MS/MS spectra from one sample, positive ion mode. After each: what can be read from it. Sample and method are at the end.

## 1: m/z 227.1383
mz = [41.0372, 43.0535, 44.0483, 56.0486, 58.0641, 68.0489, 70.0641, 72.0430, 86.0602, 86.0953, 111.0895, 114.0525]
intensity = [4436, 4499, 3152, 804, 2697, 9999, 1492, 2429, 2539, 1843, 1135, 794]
label = ["C3H5+ (C8H14N2O3 lost)", "C3H7+ (C8H12N2O3 lost)", "C2H6N+ (C9H13NO3 lost)", "C3H6N+ (C8H13NO3 lost)", "C3H8N+ (C8H11NO3 lost)", "C4H6N+ (C7H13NO3 lost)", "C4H8N+ (C7H11NO3 lost)", "C3H6NO+ (C8H13NO2 lost)", "C4H8NO+ (C7H11NO2 lost)", "C5H12N+ (C6H7NO3 lost)", "C6H11N2+ (C5H8O3 lost)", ""]
Interpretation: C11H19N2O3+; most likely C11H18N2O3 as [M+H]+. No structure assigned. Likely class: Carboxylic acids and derivatives. Observed at 0.9 min.
Candidates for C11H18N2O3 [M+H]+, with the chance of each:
  cyclo(L-Leu-L-4-Hyp), CC(C)CC1NC(=O)C2CC(O)CN2C1=O, p=0.37
  CC(C)CC1NC(=O)C2C(O)CCN2C1=O, p=0.06
  CC(C)CC1N=C(O)C2CCC(O)N2C1=O, p=0.06
  something else, p=0.51

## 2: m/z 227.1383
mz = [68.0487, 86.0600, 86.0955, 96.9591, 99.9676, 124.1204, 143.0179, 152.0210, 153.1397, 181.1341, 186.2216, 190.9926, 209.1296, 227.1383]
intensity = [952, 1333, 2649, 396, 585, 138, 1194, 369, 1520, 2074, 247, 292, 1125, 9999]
label = ["C4H6N+ (C7H13NO3 lost)", "C4H8NO+ (C7H11NO2 lost)", "C5H12N+ (C6H7NO3 lost)", "", "", "", "", "", "C9H17N2+ (C2H2O3 lost)", "C10H17N2O+ (CH2O2 lost)", "", "", "C11H17N2O2+ (H2O lost)", "precursor"]
Interpretation: C11H19N2O3+; most likely C11H18N2O3 as [M+H]+. No structure assigned. Likely class: Carboxylic acids and derivatives. Observed at 1.0 min.
Candidates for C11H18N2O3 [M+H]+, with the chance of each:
  CC(C)CC1NC(=O)C2C(O)CCN2C1=O, p=0.27
  cyclo(L-Leu-L-4-Hyp), CC(C)CC1NC(=O)C2CC(O)CN2C1=O, p=0.12
  cyclo(2-Hydroxy-Pro-Leu), CC(C)CC1NC(=O)C2(O)CCCN2C1=O, p=0.09
  CCC(C)C1NC(=O)C2C(O)CCN2C1=O, p=0.06
  CC(C)CC1N=C(O)C2CCC(O)N2C1=O, p=0.06
  something else, p=0.40

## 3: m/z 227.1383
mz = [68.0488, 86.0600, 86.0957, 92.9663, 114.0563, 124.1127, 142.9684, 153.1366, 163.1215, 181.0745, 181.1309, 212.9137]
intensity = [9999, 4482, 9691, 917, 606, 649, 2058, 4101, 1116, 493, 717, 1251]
label = ["C4H6N+ (C7H13NO3 lost)", "C4H8NO+ (C7H11NO2 lost)", "C5H12N+ (C6H7NO3 lost)", "", "C5H8NO2+ (C6H11NO lost)", "C8H14N+ (C3H5NO3 lost)", "", "C9H17N2+ (C2H2O3 lost)", "C10H15N2+ (CH2O2 + H2O lost)", "", "C10H17N2O+ (CH2O2 lost)", ""]
Interpretation: C11H19N2O3+; most likely C11H18N2O3 as [M+H]+. No structure assigned. Likely class: Carboxylic acids and derivatives. Observed at 1.0 min.
Candidates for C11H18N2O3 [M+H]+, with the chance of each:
  CC(C)CC1NC(=O)C2C(O)CCN2C1=O, p=0.29
  CC(C)CC1N=C(O)C2CCC(O)N2C1=O, p=0.15
  cyclo(L-Leu-L-4-Hyp), CC(C)CC1NC(=O)C2CC(O)CN2C1=O, p=0.14
  CCC(C)C1NC(=O)C2C(O)CCN2C1=O, p=0.05
  cyclo(2-Hydroxy-Pro-Leu), CC(C)CC1NC(=O)C2(O)CCCN2C1=O, p=0.05
  something else, p=0.32

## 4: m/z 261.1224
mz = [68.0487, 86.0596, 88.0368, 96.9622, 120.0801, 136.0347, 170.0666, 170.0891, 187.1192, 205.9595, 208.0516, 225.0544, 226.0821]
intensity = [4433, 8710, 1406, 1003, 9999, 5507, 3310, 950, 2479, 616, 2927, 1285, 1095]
label = ["C4H6N+ (C10H11NO3 lost)", "C4H8NO+ (C10H9NO2 lost)", "", "", "C8H10N+ (C6H7NO3 lost)", "", "", "", "", "", "", "", ""]
Interpretation: Ion formula C14H17N2O3+; adduct and structure open. Likely class: Carboxylic acids and derivatives. Observed at 1.2 min.

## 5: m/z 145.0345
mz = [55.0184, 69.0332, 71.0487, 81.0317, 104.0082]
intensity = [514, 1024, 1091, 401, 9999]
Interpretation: No annotation. Observed at 1.4 min.

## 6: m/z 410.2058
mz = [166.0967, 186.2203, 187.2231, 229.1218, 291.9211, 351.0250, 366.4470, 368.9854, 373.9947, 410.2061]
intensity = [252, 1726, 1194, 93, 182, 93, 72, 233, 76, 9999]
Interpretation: Not annotated. Observed at 1.4 min.

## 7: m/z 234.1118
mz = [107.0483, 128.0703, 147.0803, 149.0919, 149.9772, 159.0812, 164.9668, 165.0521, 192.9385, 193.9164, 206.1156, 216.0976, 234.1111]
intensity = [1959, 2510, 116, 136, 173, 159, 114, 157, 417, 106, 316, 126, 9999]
label = ["C7H7O+ (C6H9NO2 lost)", "C6H10NO2+ (C7H6O lost)", "C10H11O+ (C3H5NO2 lost)", "", "", "C11H11O+ (C2H5NO2 lost)", "", "", "", "", "C12H16NO2+ (CO lost)", "", "precursor"]
Interpretation: C13H16NO3+; most likely C13H15NO3 as [M+H]+. No structure assigned. Observed at 1.4 min.

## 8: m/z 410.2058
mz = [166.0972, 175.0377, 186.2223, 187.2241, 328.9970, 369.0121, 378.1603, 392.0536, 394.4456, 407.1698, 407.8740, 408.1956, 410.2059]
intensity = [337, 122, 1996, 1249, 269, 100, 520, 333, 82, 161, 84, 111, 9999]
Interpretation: Unknown. Observed at 1.5 min.

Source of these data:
Organism or sample type: Penicillium atrosanguineum
MS platform: 6545 Q-TOF LC/MS
Study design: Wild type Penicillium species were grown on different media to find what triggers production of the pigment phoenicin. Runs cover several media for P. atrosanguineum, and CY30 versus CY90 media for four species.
Medium: MEA
Extract: methanol 1:1
Strain: 34669
Time: 11 days
Genotype: wild type
Project: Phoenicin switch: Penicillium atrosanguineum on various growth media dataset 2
Keywords: Penicillium, phoenicin
MassIVE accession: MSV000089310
